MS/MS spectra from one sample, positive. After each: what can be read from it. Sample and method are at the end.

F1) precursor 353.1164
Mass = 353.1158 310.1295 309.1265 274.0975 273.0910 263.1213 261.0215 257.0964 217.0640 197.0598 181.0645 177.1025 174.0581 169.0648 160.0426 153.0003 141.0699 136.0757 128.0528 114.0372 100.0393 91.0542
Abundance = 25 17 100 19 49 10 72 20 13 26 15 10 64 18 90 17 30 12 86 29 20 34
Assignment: C16H21N2O5S+; most likely C16H20N2O5S as [M+H]+. No structure assigned. Estimated probability 0.92. Eluted at 308 s.
Ranked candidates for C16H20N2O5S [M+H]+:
Benzylpenicilloic acid, CC1(C)SC(C(NC(=O)Cc2ccccc2)C(=O)O)NC1C(=O)O 47%
CC1(C)C(C(=O)O)N2C(=O)C(NC(=O)Cc3ccccc3)C2[SH]1O 13%
CC1(C)SCC(NC(=O)OCc2ccccc2)C(=O)NC1C(=O)O 4%
none of these 36%
Peak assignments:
m/z 353.1158 C16H21N2O5S+ (precursor)
m/z 309.1265 C15H21N2O3S+ (CO2 lost)
m/z 274.0975 C11H18N2O4S+•
m/z 273.0910 C11H17N2O4S+ (C5H4O lost)
m/z 263.1213 C14H19N2OS+ (C2H2O4 lost)
m/z 261.0215 C13H9O4S+ (C3H12N2O lost)
m/z 257.0964 C11H17N2O3S+ (C5H4O2 lost)
m/z 217.0640 C8H13N2O3S+
m/z 177.1025 C10H13N2O+
m/z 174.0581 C7H12NO2S+
m/z 160.0426 C6H10NO2S+
m/z 153.0003 C7H5O2S+
m/z 141.0699 C11H9+
m/z 136.0757 C8H10NO+
m/z 128.0528 C6H10NS+
m/z 114.0372 C5H8NS+
m/z 100.0393 C4H6NO2+
m/z 91.0542 C7H7+

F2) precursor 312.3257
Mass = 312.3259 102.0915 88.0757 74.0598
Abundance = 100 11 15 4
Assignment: C20H42NO+; most likely C20H41NO as [M+H]+. No structure assigned. Estimated probability 1.00. Eluted at 1057 s.
Ranked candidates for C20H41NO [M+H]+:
Icosanamide, CCCCCCCCCCCCCCCCCCCC(N)=O 46%
none of these 54%
Peak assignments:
m/z 312.3259 C20H42NO+ (precursor)
m/z 102.0915 C5H12NO+
m/z 88.0757 C4H10NO+
m/z 74.0598 C3H8NO+

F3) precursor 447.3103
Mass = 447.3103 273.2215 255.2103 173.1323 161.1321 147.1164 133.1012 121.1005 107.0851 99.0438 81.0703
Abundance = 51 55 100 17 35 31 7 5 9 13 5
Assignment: Composition C27H43O5+; not identified further. Class: Steroids and steroid derivatives. Estimated probability 1.00. Eluted at 731 s.
Peak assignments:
m/z 447.3103 C27H43O5+ (precursor)
m/z 273.2215 C19H29O+
m/z 255.2103 C19H27+
m/z 173.1323 C13H17+
m/z 161.1321 C12H17+
m/z 147.1164 C11H15+
m/z 133.1012 C10H13+
m/z 121.1005 C9H13+
m/z 107.0851 C8H11+
m/z 99.0438 C5H7O2+
m/z 81.0703 C6H9+

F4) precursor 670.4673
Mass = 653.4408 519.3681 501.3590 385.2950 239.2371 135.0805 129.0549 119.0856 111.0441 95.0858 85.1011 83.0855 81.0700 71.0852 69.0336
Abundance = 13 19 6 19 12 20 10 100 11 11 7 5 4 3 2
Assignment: Best ion formula, uncertain: C40H64NO7+. Estimated probability 0.70. Eluted at 1147 s.
Peak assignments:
m/z 653.4408 C40H61O7+ (NH3 lost)
m/z 519.3681 C31H51O6+
m/z 501.3590 C31H49O5+
m/z 385.2950 C22H41O5+
m/z 239.2371 C16H31O+
m/z 135.0805 C9H11O+
m/z 129.0549 C6H9O3+
m/z 119.0856 C9H11+
m/z 111.0441 C6H7O2+
m/z 95.0858 C7H11+
m/z 85.1011 C6H13+
m/z 83.0855 C6H11+
m/z 81.0700 C6H9+

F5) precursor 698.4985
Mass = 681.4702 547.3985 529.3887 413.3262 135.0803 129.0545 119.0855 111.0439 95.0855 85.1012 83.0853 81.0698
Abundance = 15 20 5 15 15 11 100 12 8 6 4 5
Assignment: Best ion formula, uncertain: C42H68NO7+. Estimated probability 0.64. Eluted at 1192 s.
Peak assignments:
m/z 681.4702 C42H65O7+ (NH3 lost)
m/z 547.3985 C33H55O6+
m/z 529.3887 C33H53O5+
m/z 413.3262 C24H45O5+
m/z 135.0803 C9H11O+
m/z 129.0545 C6H9O3+
m/z 119.0855 C9H11+
m/z 111.0439 C6H7O2+
m/z 95.0855 C7H11+
m/z 85.1012 C6H13+
m/z 81.0698 C6H9+

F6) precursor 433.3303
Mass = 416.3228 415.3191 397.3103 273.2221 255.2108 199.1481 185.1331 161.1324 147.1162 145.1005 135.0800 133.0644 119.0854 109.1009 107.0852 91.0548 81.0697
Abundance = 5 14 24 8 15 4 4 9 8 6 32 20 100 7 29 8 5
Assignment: Composition C27H45O4+; not identified further. Estimated probability 0.96. Eluted at 602 s.
Peak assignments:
m/z 415.3191 C27H43O3+ (H2O lost)
m/z 397.3103 C27H41O2+ (2 H2O lost)
m/z 273.2221 C19H29O+
m/z 255.2108 C19H27+
m/z 185.1331 C14H17+
m/z 161.1324 C12H17+
m/z 147.1162 C11H15+
m/z 145.1005 C11H13+
m/z 135.0800 C9H11O+
m/z 133.0644 C9H9O+
m/z 119.0854 C9H11+
m/z 109.1009 C8H13+
m/z 107.0852 C8H11+
m/z 91.0548 C7H7+
m/z 81.0697 C6H9+

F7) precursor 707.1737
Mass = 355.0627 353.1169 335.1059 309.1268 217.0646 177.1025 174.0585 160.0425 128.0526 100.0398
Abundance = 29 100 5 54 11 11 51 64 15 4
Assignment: Unknown. Eluted at 318 s.

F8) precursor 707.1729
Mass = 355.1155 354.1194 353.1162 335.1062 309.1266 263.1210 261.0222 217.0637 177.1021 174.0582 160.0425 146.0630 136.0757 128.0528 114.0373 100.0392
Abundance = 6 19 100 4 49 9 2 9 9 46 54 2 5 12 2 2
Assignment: Unassigned. Eluted at 307 s.

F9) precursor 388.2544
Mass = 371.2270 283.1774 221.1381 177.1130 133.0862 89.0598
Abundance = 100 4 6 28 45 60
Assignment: Octaethylene glycol, OCCOCCOCCOCCOCCOCCOCCOCCO; C16H34O9, [M+NH4]+. No standard was run. Estimated probability 0.92. Eluted at 236 s.
Ranked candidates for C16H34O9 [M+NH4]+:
Octaethylene glycol, OCCOCCOCCOCCOCCOCCOCCOCCO 92%
none of these 8%
Peak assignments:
m/z 371.2270 C16H35O9+ (NH3 lost)
m/z 177.1130 C8H17O4+
m/z 133.0862 C6H13O3+
m/z 89.0598 C4H9O2+

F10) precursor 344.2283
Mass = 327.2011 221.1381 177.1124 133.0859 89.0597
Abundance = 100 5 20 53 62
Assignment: heptaethylene glycol, OCCOCCOCCOCCOCCOCCOCCO; C14H30O8, [M+NH4]+. No standard was run. Class: Organooxygen compounds. Estimated probability 0.94. Eluted at 206 s.
Ranked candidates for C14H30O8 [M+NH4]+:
heptaethylene glycol, OCCOCCOCCOCCOCCOCCOCCO 94%
none of these 6%
Peak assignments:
m/z 327.2011 C14H31O8+ (NH3 lost)
m/z 177.1124 C8H17O4+
m/z 133.0859 C6H13O3+
m/z 89.0597 C4H9O2+

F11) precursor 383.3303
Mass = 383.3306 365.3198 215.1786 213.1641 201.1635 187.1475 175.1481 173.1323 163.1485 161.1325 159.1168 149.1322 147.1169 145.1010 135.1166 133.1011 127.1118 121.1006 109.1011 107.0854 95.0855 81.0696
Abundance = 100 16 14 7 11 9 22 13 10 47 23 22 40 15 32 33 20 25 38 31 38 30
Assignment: Composition C27H43O+; not identified further. Estimated probability 1.00. Eluted at 936 s.
Ranked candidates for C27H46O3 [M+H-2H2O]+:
Dihydroxycholesterol, CC(CCCC(C)C1CCC2C3CC=C4CC(O)CCC4(C)C3CCC12C)C(O)O 6%
CC(CCCC(C)C1CCC2C3CC=C4CC(O)CCC4(C)C3CCC12C)COO 4%
none of these 90%
Peak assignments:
m/z 383.3306 C27H43O+ (precursor)
m/z 365.3198 C27H41+ (H2O lost)
m/z 215.1786 C16H23+
m/z 213.1641 C16H21+
m/z 201.1635 C15H21+
m/z 187.1475 C14H19+
m/z 175.1481 C13H19+
m/z 173.1323 C13H17+
m/z 163.1485 C12H19+
m/z 161.1325 C12H17+
m/z 159.1168 C12H15+
m/z 149.1322 C11H17+
m/z 147.1169 C11H15+
m/z 145.1010 C11H13+
m/z 135.1166 C10H15+
m/z 133.1011 C10H13+
m/z 127.1118 C8H15O+
m/z 121.1006 C9H13+
m/z 109.1011 C8H13+
m/z 107.0854 C8H11+
m/z 95.0855 C7H11+
m/z 81.0696 C6H9+

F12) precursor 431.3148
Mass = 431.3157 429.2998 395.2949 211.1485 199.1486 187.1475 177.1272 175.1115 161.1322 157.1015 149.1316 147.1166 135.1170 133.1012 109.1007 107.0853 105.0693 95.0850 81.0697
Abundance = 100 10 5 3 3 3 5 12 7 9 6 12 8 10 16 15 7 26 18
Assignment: Composition C27H43O4+; not identified further. Class: Steroids and steroid derivatives. Estimated probability 1.00. Eluted at 691 s.
Peak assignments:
m/z 431.3157 C27H43O4+ (precursor)
m/z 395.2949 C27H39O2+ (2 H2O lost)
m/z 211.1485 C16H19+
m/z 199.1486 C15H19+
m/z 187.1475 C14H19+
m/z 177.1272 C12H17O+
m/z 175.1115 C12H15O+
m/z 161.1322 C12H17+
m/z 157.1015 C12H13+
m/z 149.1316 C11H17+
m/z 147.1166 C11H15+
m/z 135.1170 C10H15+
m/z 133.1012 C10H13+
m/z 109.1007 C8H13+
m/z 107.0853 C8H11+
m/z 105.0693 C8H9+
m/z 95.0850 C7H11+
m/z 81.0697 C6H9+

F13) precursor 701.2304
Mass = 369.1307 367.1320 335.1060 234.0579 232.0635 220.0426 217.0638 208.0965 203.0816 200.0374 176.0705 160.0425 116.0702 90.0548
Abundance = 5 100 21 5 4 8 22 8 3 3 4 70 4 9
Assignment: Level 4: C23H45N2O20S+. Eluted at 404 s.
Peak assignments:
m/z 367.1320 C17H23N2O5S+
m/z 335.1060 C16H19N2O4S+
m/z 234.0579 C12H12NO2S+
m/z 220.0426 C11H10NO2S+
m/z 208.0965 C11H14NO3+
m/z 176.0705 C10H10NO2+
m/z 160.0425 C6H10NO2S+
m/z 90.0548 C3H8NO2+

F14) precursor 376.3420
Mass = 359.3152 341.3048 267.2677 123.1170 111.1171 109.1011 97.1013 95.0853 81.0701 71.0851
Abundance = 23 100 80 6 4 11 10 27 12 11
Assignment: Tentative: MG 18:0 (C21H42O4, [M+NH4]+). The spectrum gives chain length, not branching or attachment site. Eluted at 974 s.
Peak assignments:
m/z 341.3048 C21H41O3+ (H2O + NH3 lost)
m/z 267.2677 C18H35O+
m/z 123.1170 C9H15+
m/z 109.1011 C8H13+
m/z 97.1013 C7H13+
m/z 95.0853 C7H11+
m/z 81.0701 C6H9+
m/z 71.0851 C5H11+

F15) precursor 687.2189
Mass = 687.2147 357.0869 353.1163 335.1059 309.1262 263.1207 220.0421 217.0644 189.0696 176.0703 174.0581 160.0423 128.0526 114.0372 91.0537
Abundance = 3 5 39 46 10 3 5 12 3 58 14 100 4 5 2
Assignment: The ion is best explained as C26H44N2O15PS+. Eluted at 416 s.
Peak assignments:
m/z 687.2147 C26H44N2O15PS+ (precursor)
m/z 220.0421 C11H10NO2S+
m/z 176.0703 C10H10NO2+
m/z 174.0581 C7H12NO2S+
m/z 160.0423 C6H10NO2S+
m/z 128.0526 C6H10NS+
m/z 114.0372 C5H8NS+

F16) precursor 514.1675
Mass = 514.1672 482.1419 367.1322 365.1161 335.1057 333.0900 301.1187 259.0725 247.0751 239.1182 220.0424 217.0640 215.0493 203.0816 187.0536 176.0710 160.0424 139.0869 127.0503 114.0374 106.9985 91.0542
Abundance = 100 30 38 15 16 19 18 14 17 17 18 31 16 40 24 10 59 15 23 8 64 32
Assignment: C22H32N3O7S2+; most likely C22H31N3O7S2 as [M+H]+. No structure assigned. Class: Carboxylic acids and derivatives. Estimated probability 0.92. Eluted at 322 s.
Peak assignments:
m/z 514.1672 C22H32N3O7S2+ (precursor)
m/z 482.1419 C21H28N3O6S2+ (CH4O lost)
m/z 367.1322 C17H23N2O5S+
m/z 365.1161 C17H21N2O5S+
m/z 335.1057 C16H19N2O4S+
m/z 333.0900 C16H17N2O4S+
m/z 301.1187 C16H17N2O4+
m/z 239.1182 C15H15N2O+
m/z 220.0424 C11H10NO2S+
m/z 203.0816 C11H11N2O2+
m/z 176.0710 C10H10NO2+
m/z 160.0424 C6H10NO2S+
m/z 139.0869 C7H11N2O+
m/z 127.0503 C5H7N2O2+
m/z 114.0374 C5H8NS+
m/z 106.9985 C3H7S2+
m/z 91.0542 C7H7+

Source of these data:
Source: Mus musculus
Mass spectrometer: impact II
Study design: Murine airway epithelial LA-4 cells and RAW264.7 macrophages were exposed to Burkholderia thailandensis at two multiplicities of infection and sampled at several times after exposure. Cell extracts and conditioned media were profiled by LC-MS/MS, alongside bacterial monocultures and unexposed cells.
Preparation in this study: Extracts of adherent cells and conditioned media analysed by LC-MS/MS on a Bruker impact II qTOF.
This injection: time: 24 h post exposure; strain: RAW264.7; treatment: unexposed control; material: conditioned medium
Dataset: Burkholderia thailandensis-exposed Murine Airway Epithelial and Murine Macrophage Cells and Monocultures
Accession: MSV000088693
